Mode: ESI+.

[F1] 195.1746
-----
81.0702,0.046 <C6H9+>
83.0494,0.028 <C5H7O+>
83.0858,0.027 <C6H11+>
85.0650,0.020 <C5H9O+>
89.0599,0.075
93.0701,0.035 <C7H9+>
95.0857,0.046 <C7H11+>
97.0651,0.041 <C6H9O+ (C7H14 lost)>
97.1013,0.024 <C7H13+ (C6H10O lost)>
107.0858,0.058 <C8H11+ (C5H12O lost)>
109.1014,0.040 <C8H13+ (C5H10O lost)>
111.0442,0.028
111.0806,0.077 <C7H11O+ (C6H12 lost)>
121.1014,0.063 <C9H13+ (C4H10O lost)>
125.0964,0.261 <C8H13O+ (C5H10 lost)>
135.0806,0.020
135.1171,0.042 <C10H15+ (C3H8O lost)>
139.0392,0.099
139.1120,0.062 <C9H15O+ (C4H8 lost)>
153.1276,0.020 <C10H17O+ (C3H6 lost)>
177.1642,0.031 <C13H21+ (H2O lost)>
195.1747,1.000 <C13H23O+ (precursor)>
-----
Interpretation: Ion C13H23O+, likely [M+H]+ of C13H22O; structure open. RT 621 s.

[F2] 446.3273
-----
98.0966,1.000 <C6H12N+>
148.1122,0.026
150.1280,0.039
210.1492,0.257 <C12H20NO2+>
228.1599,0.159 <C12H22NO3+>
410.3063,0.093 <C27H40NO2+ (2 H2O lost)>
428.3166,0.354 <C27H42NO3+ (H2O lost)>
446.3270,0.635 <C27H44NO4+ (precursor)>
-----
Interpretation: Ion formula C27H44NO4+; adduct and structure open. Class: Steroids and steroid derivatives. RT 614 s.

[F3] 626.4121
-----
81.0702,0.038
83.0858,0.029
89.0599,0.057 <C4H9O2+>
93.0700,0.029
97.1013,0.055 <C7H13+>
99.0442,0.028
121.1016,0.050 <C9H13+>
125.0963,0.044 <C8H13O+>
133.0861,0.030
139.1120,0.112 <C9H15O+>
157.1227,0.033
183.1383,0.157 <C11H19O2+>
197.1176,0.046 <C11H17O3+>
199.1328,0.041 <C11H19O3+>
201.1125,0.164 <C10H17O4+>
201.1485,0.044 <C11H21O3+>
215.1284,1.000 <C11H19O4+>
259.1545,0.124 <C13H23O5+>
303.1808,0.064 <C15H27O6+>
347.2068,0.030
435.2594,0.062 <C21H39O9+>
591.3743,0.025
-----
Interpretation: Ion C30H60NO12+, likely [M+NH4]+ of C30H56O12; structure open. RT 553 s.

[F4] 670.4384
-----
81.0702,0.034
83.0858,0.033
89.0599,0.052 <C4H9O2+>
93.0701,0.029
97.1014,0.046 <C7H13+>
99.0441,0.032
111.0806,0.027
121.1014,0.042 <C9H13+>
125.0964,0.048 <C8H13O+>
133.0862,0.031
139.1120,0.107 <C9H15O+>
157.1227,0.026
183.1383,0.143 <C11H19O2+>
197.1175,0.034
199.1331,0.034
201.1124,0.202 <C10H17O4+>
201.1488,0.041 <C11H21O3+>
215.1284,1.000 <C11H19O4+>
259.1545,0.117 <C13H23O5+>
303.1809,0.061 <C15H27O6+>
347.2076,0.031
479.2866,0.026
-----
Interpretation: Ion C32H64NO13+, likely [M+NH4]+ of C32H60O13; structure open. RT 551 s.

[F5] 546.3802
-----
79.0546,0.022 <C6H7+>
81.0702,0.021 <C6H9+>
85.1014,0.024 <C6H13+>
86.0967,0.018
89.0599,0.069
91.0543,0.031 <C7H7+>
93.0701,0.023 <C7H9+>
95.0858,0.025 <C7H11+>
100.1122,0.052 <C6H14N+>
104.1072,0.287
105.0701,0.016 <C8H9+>
107.0859,0.016 <C8H11+>
125.0000,0.109
131.0858,0.016 <C10H11+>
132.1022,0.080 <C6H14NO2+>
133.0863,0.029
144.1022,0.040 <C7H14NO2+>
169.0263,0.040
236.1497,0.065 <C10H22NO5+>
363.1423,0.020
364.1453,0.018
546.3768,1.000 <C32H52NO6+ (precursor)>
-----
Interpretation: Lipid: LDGTS 22:6 (C32H51NO6, [M+H]+). The chain is known only by its carbons and double bonds. RT 624 s.

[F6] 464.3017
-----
81.0702,0.277 <C6H9+>
93.0701,0.266 <C7H9+>
95.0857,0.394 <C7H11+>
106.0501,0.514 <C3H8NO3+>
107.0857,0.547 <C8H11+>
109.1014,1.000 <C8H13+>
119.0859,0.282 <C9H11+>
121.1014,0.722 <C9H13+>
133.1014,0.400
135.1170,0.798 <C10H15+>
145.1014,0.350 <C11H13+>
147.1172,0.397 <C11H15+>
151.1120,0.676 <C10H15O+>
159.1172,0.506 <C12H15+>
171.1171,0.490 <C13H15+>
173.1329,0.386 <C13H17+>
185.1328,0.472 <C14H17+>
214.1442,0.282 <C11H20NO3+>
241.1956,0.338 <C18H25+>
346.2384,0.347 <C21H32NO3+>
428.2802,0.824 <C26H38NO4+ (2 H2O lost)>
446.2905,0.596 <C26H40NO5+ (H2O lost)>
-----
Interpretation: Ion formula C26H42NO6+; adduct and structure open. RT 571 s.

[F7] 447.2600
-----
79.0546,0.077 <C6H7+>
81.0702,0.129 <C6H9+>
83.0858,0.161 <C6H11+>
93.0700,0.090 <C7H9+>
95.0858,0.089 <C7H11+>
97.1014,0.582 <C7H13+>
107.0857,0.263 <C8H11+>
109.1013,0.081 <C8H13+>
119.0859,0.051 <C9H11+>
121.1013,0.054 <C9H13+>
125.0964,0.906 <C8H13O+>
133.1017,0.052
135.0807,0.166 <C9H11O+>
153.0914,0.142 <C9H13O2+>
171.1018,0.112 <C9H15O3+>
189.1124,0.549 <C9H17O4+>
203.1279,0.285 <C10H19O4+>
227.1281,1.000 <C12H19O4+>
245.1387,0.360 <C12H21O5+>
259.1544,0.260 <C13H23O5+>
397.2256,0.073
429.2494,0.588 <C22H37O8+ (H2O lost)>
-----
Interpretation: Ion C22H39O9+, likely [M+H]+ of C22H38O9; structure open. RT 562 s.

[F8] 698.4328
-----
83.0857,0.023
89.0599,0.030
97.1013,0.075 <C7H13+>
99.0442,0.030
107.0857,0.042 <C8H11+>
125.0964,0.113 <C8H13O+>
135.0807,0.026
184.0734,0.020
197.1174,0.055 <C11H17O3+>
199.1331,0.034
203.1284,0.023
215.1283,0.610 <C11H19O4+>
229.1440,1.000 <C12H21O4+>
259.1545,0.076 <C13H23O5+>
303.1810,0.036
698.4383,0.025 <C33H64NO14+ (precursor)>
-----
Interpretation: Ion C33H64NO14+, likely [M+NH4]+ of C33H60O14; structure open. Class: Carboxylic acids and derivatives. RT 586 s.
Structure candidates for C33H60O14 [M+NH4]+, most likely first: O=C(O)CCCCCCCCC(=O)OCCOCCOCCOCCOCCOCCOCCOC(=O)CCCCCCCC(=O)O (in silico), p=0.21; not listed, p=0.79

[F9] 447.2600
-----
79.0545,0.142 <C6H7+>
81.0702,0.200 <C6H9+>
83.0858,0.781 <C6H11+>
93.0701,0.220 <C7H9+>
95.0857,0.201 <C7H11+>
97.1014,0.586 <C7H13+>
107.0858,0.331 <C8H11+>
111.0807,0.713 <C7H11O+>
121.1014,0.143 <C9H13+>
125.0963,1.000 <C8H13O+>
135.0808,0.275 <C9H11O+>
139.0755,0.291 <C8H11O2+>
153.0912,0.184 <C9H13O2+>
157.0864,0.345 <C8H13O3+>
175.0969,0.280 <C8H15O4+>
189.1124,0.941 <C9H17O4+>
203.1278,0.528 <C10H19O4+>
213.1117,0.292 <C11H17O4+>
227.1278,0.414 <C12H19O4+>
245.1386,0.633 <C12H21O5+>
259.1545,0.618 <C13H23O5+>
429.2503,0.921 <C22H37O8+ (H2O lost)>
-----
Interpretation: Ion C22H39O9+, likely [M+H]+ of C22H38O9; structure open. RT 592 s.

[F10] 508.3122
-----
83.0859,0.023
97.1014,0.059 <C7H13+>
99.0442,0.024
107.0857,0.032
125.0964,0.069 <C8H13O+>
189.1125,0.039
197.1175,0.052 <C11H17O3+>
215.1284,1.000 <C11H19O4+>
229.1427,0.022
259.1547,0.079 <C13H23O5+>
303.1808,0.241 <C15H27O6+>
473.2766,0.136 <C24H41O9+ (H2O + NH3 lost)>
-----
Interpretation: Ion C24H46NO10+, likely [M+NH4]+ of C24H42O10; structure open. Class: Carboxylic acids and derivatives. RT 536 s.
Structure candidates for C24H42O10 [M+NH4]+, most likely first: O=C(O)CCCCCCCC(=O)OCCOCCOCCOC(=O)CCCCCCCC(=O)O, p=0.41; not listed, p=0.59

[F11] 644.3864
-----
81.0702,0.141 <C6H9+>
85.0286,0.135 <C4H5O2+>
89.0601,0.102 <C4H9O2+>
94.0654,0.079
95.0858,0.186 <C7H11+>
97.1014,0.085 <C7H13+>
102.0552,0.208
104.1073,0.113
109.1014,0.164 <C8H13+>
117.0548,0.313 <C5H9O3+>
121.1015,0.082 <C9H13+>
131.0706,0.374 <C6H11O3+>
139.1120,0.134 <C9H15O+>
163.0607,0.081 <C6H11O5+>
168.1023,0.193 <C9H14NO2+>
171.1387,0.091 <C10H19O2+>
184.0743,0.129 <C9H12O4+•>
211.2062,0.246 <C14H27O+>
229.1441,0.110 <C12H21O4+>
285.2430,1.000 <C17H33O3+>
303.2533,0.261 <C17H35O4+>
644.3817,0.178 <C29H58NO14+ (precursor)>
-----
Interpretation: Ion formula C29H58NO14+; adduct and structure open. Class: Glycerolipids. RT 570 s.

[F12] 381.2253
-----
81.0702,0.023 <C6H9+>
83.0859,0.015
93.0700,0.017
95.0856,0.031 <C7H11+>
105.0701,0.015
107.0857,0.023 <C8H11+>
109.1013,0.034 <C8H13+>
119.0857,0.020
121.1013,0.021
123.0805,0.011
123.1168,0.012
133.1016,0.019
135.1169,0.014
145.1014,0.012
147.1172,0.014
157.1011,0.012
159.1171,0.015
225.1101,0.562 <C10H18NaO4+>
268.2273,0.027
278.2847,0.079
381.2256,1.000 <C19H34NaO6+ (precursor)>
-----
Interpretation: Ion C19H34NaO6+, likely [M+Na]+ of C19H34O6; structure open. Class: Fatty Acyls. This ion alone may not settle the call. RT 626 s.

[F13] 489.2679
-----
95.0857,0.006 <C7H11+>
231.0842,0.007 <C8H16NaO6+>
305.1576,0.017 <C12H26NaO7+>
319.1366,0.028 <C12H24NaO8+>
345.1529,0.008 <C14H26NaO8+>
363.1632,0.113 <C14H28NaO9+>
431.2623,0.142 <C20H40NaO8+ (C2H2O2 lost)>
489.2680,1.000 <C22H42NaO10+ (precursor)>
-----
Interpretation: Ion C22H42NaO10+, likely [M+Na]+ of C22H42O10; structure open. Class: Carboxylic acids and derivatives. RT 559 s.
Structure candidates for C22H42O10 [M+Na]+, most likely first: CCCCCCCC(=O)OCCOCCOCCOCCOCCOCCOCC(=O)O, p=0.43; CCCCC(CC)C(=O)OCCOCCOCCOCCOCCOCCOCC(=O)O, p=0.28; not listed, p=0.29

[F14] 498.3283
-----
81.0702,0.068 <C6H9+>
86.0966,0.029
89.0599,0.056 <C4H9O2+>
93.0700,0.044 <C7H9+>
95.0856,0.031
97.0649,0.029
97.1014,0.034
103.0755,0.023
104.1071,0.126
111.1170,0.032
117.0548,1.000 <C5H9O3+>
121.1013,0.097 <C9H13+>
133.0861,0.036
139.1120,0.317 <C9H15O+>
161.0811,0.089 <C7H13O4+>
171.1383,0.139 <C10H19O2+>
183.1383,0.306 <C11H19O2+>
184.0736,0.142 <C9H12O4+•>
311.1703,0.026
498.3248,0.073 <C23H48NO10+ (precursor)>
-----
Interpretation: Ion C23H48NO10+, likely [M+NH4]+ of C23H44O10; structure open. RT 565 s.

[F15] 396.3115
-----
81.0702,0.034 <C6H9+>
93.0701,0.020
95.0857,0.037 <C7H11+>
96.0808,0.016
107.0857,0.025
109.1013,0.018
121.1013,0.021
128.0709,0.029 <C6H10NO2+>
135.1171,0.018
156.1023,0.014
182.1180,0.016
185.1539,0.038 <C11H21O2+>
238.1810,0.015
280.1917,0.016
298.2022,0.037 <C16H28NO4+ (C7H14 lost)>
300.2690,0.018
318.2798,0.234 <C21H36NO+ (C2H6O3 lost)>
336.2904,0.076 <C21H38NO2+ (C2H4O2 lost)>
360.2905,0.145 <C23H38NO2+ (2 H2O lost)>
378.3011,0.681 <C23H40NO3+ (H2O lost)>
396.3120,1.000 <C23H42NO4+ (precursor)>
-----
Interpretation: Ion formula C23H42NO4+; adduct and structure open. RT 590 s.

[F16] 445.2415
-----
109.1014,0.006
261.1312,0.022 <C10H22NaO6+>
275.1105,0.025 <C10H20NaO7+>
301.1256,0.007
319.1369,0.279 <C12H24NaO8+>
387.2359,0.106 <C18H36NaO7+ (C2H2O2 lost)>
445.2416,1.000 <C20H38NaO9+ (precursor)>
-----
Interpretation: Ion C20H38NaO9+, likely [M+Na]+ of C20H38O9; structure open. Class: Carboxylic acids and derivatives. RT 558 s.
Structure candidates for C20H38O9 [M+Na]+, most likely first: CCCCCCCC(=O)OCCOCCOCCOCCOCCOCC(=O)O, p=0.45; CCCCC(CC)C(=O)OCCOCCOCCOCCOCCOCC(=O)O, p=0.26; not listed, p=0.29

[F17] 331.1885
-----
81.0702,0.133 <C6H9+>
83.0858,0.437 <C6H11+>
95.0857,0.208 <C7H11+>
97.0650,0.124 <C6H9O+>
97.1014,0.409 <C7H13+>
107.0858,0.165 <C8H11+>
109.1014,0.139 <C8H13+>
111.0807,0.489 <C7H11O+>
125.0599,0.140 <C7H9O2+>
125.0964,0.529 <C8H13O+>
129.0912,0.347 <C7H13O2+>
135.0807,0.120 <C9H11O+>
139.0756,0.119 <C8H11O2+>
143.0706,0.425 <C7H11O3+>
153.0913,0.096 <C9H13O2+>
157.0864,0.167 <C8H13O3+>
169.1591,0.135 <C11H21O+>
175.0969,0.185 <C8H15O4+>
189.1125,0.401 <C9H17O4+>
203.1280,0.453 <C10H19O4+>
313.2747,0.130
331.1890,1.000 <C18H28NaO4+ (precursor)>
-----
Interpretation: Ion formula C18H28NaO4+; adduct and structure open. This ion alone may not settle the call. RT 609 s.

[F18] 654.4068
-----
83.0858,0.037
86.0965,0.052
89.0598,0.056 <C4H9O2+>
93.0701,0.040 <C7H9+>
97.0650,0.038
97.1014,0.096 <C7H13+>
99.0441,0.045 <C5H7O2+>
104.1071,0.119
125.0963,0.143 <C8H13O+>
135.0807,0.040
153.0914,0.040 <C9H13O2+>
183.1384,0.046 <C11H19O2+>
184.0738,0.245 <C9H12O4+•>
197.1175,0.062 <C11H17O3+>
201.1125,0.047 <C10H17O4+>
203.1273,0.042 <C10H19O4+>
215.1283,0.625 <C11H19O4+>
229.1439,1.000 <C12H21O4+>
243.1595,0.054 <C13H23O4+>
259.1543,0.147 <C13H23O5+>
303.1804,0.040 <C15H27O6+>
526.3751,0.053 <C29H52NO7+>
-----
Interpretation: Ion C31H60NO13+, likely [M+NH4]+ of C31H56O13; structure open. RT 588 s.
Structure candidates for C31H56O13 [M+NH4]+, most likely first: O=C(O)CCCCCCCCC(=O)OCCOCCOCCOCCOCCOCCOC(=O)CCCCCCCC(=O)O (in silico), p=0.22; not listed, p=0.78

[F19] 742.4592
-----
83.0857,0.026
89.0598,0.025
97.1013,0.074 <C7H13+>
99.0441,0.023
107.0857,0.032
125.0963,0.108 <C8H13O+>
197.1175,0.049 <C11H17O3+>
199.1329,0.029
203.1279,0.023
215.1283,0.591 <C11H19O4+>
229.1439,1.000 <C12H21O4+>
259.1544,0.073 <C13H23O5+>
303.1805,0.032
742.4602,0.021 <C35H68NO15+ (precursor)>
-----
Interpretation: Ion C35H68NO15+, likely [M+NH4]+ of C35H64O15; structure open. Class: Carboxylic acids and derivatives. RT 584 s.
Structure candidates for C35H64O15 [M+NH4]+, most likely first: O=C(O)CCCCCCCCC(=O)OCCOCCOCCOCCOCCOCCOCCOCCOC(=O)CCCCCCCC(=O)O (in silico), p=0.13; not listed, p=0.87

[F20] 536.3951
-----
98.0966,0.085 <C6H12N+>
150.1281,0.022
164.1437,0.028
205.1592,0.024
206.1542,0.044 <C13H20NO+>
234.1855,0.018
290.2122,0.024
482.3636,0.373 <C31H48NO3+ (3 H2O lost)>
500.3742,0.876 <C31H50NO4+ (2 H2O lost)>
518.3847,0.523 <C31H52NO5+ (H2O lost)>
536.3954,1.000 <C31H54NO6+ (precursor)>
-----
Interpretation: Ion formula C31H54NO6+; adduct and structure open. RT 588 s.

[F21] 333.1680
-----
81.0702,0.049 <C6H9+>
91.0544,0.113 <C7H7+>
95.0857,0.059 <C7H11+>
107.0857,0.065 <C8H11+>
109.1014,0.051 <C8H13+>
119.0857,0.053 <C9H11+>
121.1014,0.056 <C9H13+>
133.1013,0.053
135.0807,0.045 <C9H11O+>
145.1015,0.051 <C11H13+>
147.1170,0.041 <C11H15+>
149.0965,0.058 <C10H13O+>
157.1017,0.042 <C12H13+>
159.1170,0.041 <C12H15+>
171.1171,0.043 <C13H15+>
175.0736,0.059 <C9H12NaO2+>
175.1116,0.042 <C12H15O+>
241.2722,0.056
287.2007,0.051
297.1854,0.042
315.1962,0.097
333.1675,1.000 <C17H26NaO5+ (precursor)>
-----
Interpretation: Ion formula C17H26NaO5+; adduct and structure open. This ion alone may not settle the call. RT 591 s.

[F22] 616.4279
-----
81.0702,0.088 <C6H9+>
83.0858,0.056 <C6H11+>
87.0443,0.153 <C4H7O2+>
89.0599,0.839 <C4H9O2+>
93.0699,0.109 <C7H9+>
95.0857,0.085 <C7H11+>
97.0651,0.139 <C6H9O+>
107.0857,0.134 <C8H11+>
115.0757,0.067 <C6H11O2+>
117.0912,0.288 <C6H13O2+>
125.0963,0.086 <C8H13O+>
133.0861,0.613
135.1170,0.466 <C10H15+>
153.1277,0.607 <C10H17O+>
175.1333,0.084 <C9H19O3+>
177.1126,0.192 <C8H17O4+>
184.0736,0.058
185.1540,0.231 <C11H21O2+>
197.1539,0.375 <C12H21O2+>
229.1440,1.000 <C12H21O4+>
229.1806,0.062 <C13H25O3+>
616.4241,0.169 <C29H62NO12+ (precursor)>
-----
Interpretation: Ion C29H62NO12+, likely [M+NH4]+ of C29H58O12; structure open. RT 547 s.

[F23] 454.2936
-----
81.0701,0.062 <C6H9+>
83.0857,0.041 <C6H11+>
84.0809,0.036
85.1015,0.045 <C6H13+>
93.0701,0.026
95.0858,0.079 <C7H11+>
109.1015,0.058 <C8H13+>
111.0807,0.031
119.0856,0.024
121.1012,0.028
123.1172,0.027
138.1281,0.071 <C9H16N+>
155.0108,0.054 <C3H8O5P+>
185.1540,0.056 <C11H21O2+>
249.0900,0.049 <C10H18O5P+>
263.1049,0.073
282.2797,0.107 <C18H36NO+>
290.2849,0.350 <C20H36N+>
292.2999,0.061 <C20H38N+>
313.2743,1.000 <C19H37O3+>
393.2416,0.031
413.2673,0.023
-----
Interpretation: Level 3: LPE 16:0 | C21H44NO7P | [M+H]+. RT 613 s.

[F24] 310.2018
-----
81.0702,0.040 <C6H9+>
93.0701,0.024
95.0856,0.039
107.0856,0.025
109.1014,0.042 <C8H13+>
121.0649,0.044 <C8H9O+>
135.0807,0.027
137.0963,0.046 <C9H13O+>
139.0755,0.026
140.1072,0.182
149.0964,0.070 <C10H13O+>
153.0914,0.023
177.0912,0.022
191.1070,0.089 <C12H15O2+>
195.1382,0.197 <C12H19O2+>
219.1020,0.065
237.1125,0.047 <C13H17O4+ (C4H11N lost)>
265.1803,1.000 <C16H25O3+ (CH3NO lost)>
269.1752,0.096 <C15H25O4+ (C2H3N lost)>
275.1644,0.047 <C17H23O3+ (H2O + NH3 lost)>
293.1761,0.056 <C17H25O4+ (NH3 lost)>
310.2025,0.056 <C17H28NO4+ (precursor)>
-----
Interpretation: Ion formula C17H28NO4+; adduct and structure open. RT 588 s.

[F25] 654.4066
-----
80.0498,0.023
82.0653,0.027
83.0857,0.057 <C6H11+>
97.0649,0.053 <C6H9O+>
97.1013,0.055 <C7H13+>
99.0440,0.023
107.0857,0.023
111.0806,0.043 <C7H11O+>
125.0963,0.074 <C8H13O+>
139.0755,0.021
157.0863,0.021
183.1019,0.039
184.0736,0.021
208.0892,0.032
215.1283,0.969 <C11H19O4+>
229.1439,1.000 <C12H21O4+>
430.1556,0.032
636.2864,0.029
-----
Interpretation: Ion C31H60NO13+, likely [M+NH4]+ of C31H56O13; structure open. Class: Carboxylic acids and derivatives. RT 608 s.
Structure candidates for C31H56O13 [M+NH4]+, most likely first: O=C(O)CCCCCCCCC(=O)OCCOCCOCCOCCOCCOCCOC(=O)CCCCCCCC(=O)O (in silico), p=0.22; not listed, p=0.78

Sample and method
Source given for the study: environmental samples
Acquired on: Q Exactive
Sample: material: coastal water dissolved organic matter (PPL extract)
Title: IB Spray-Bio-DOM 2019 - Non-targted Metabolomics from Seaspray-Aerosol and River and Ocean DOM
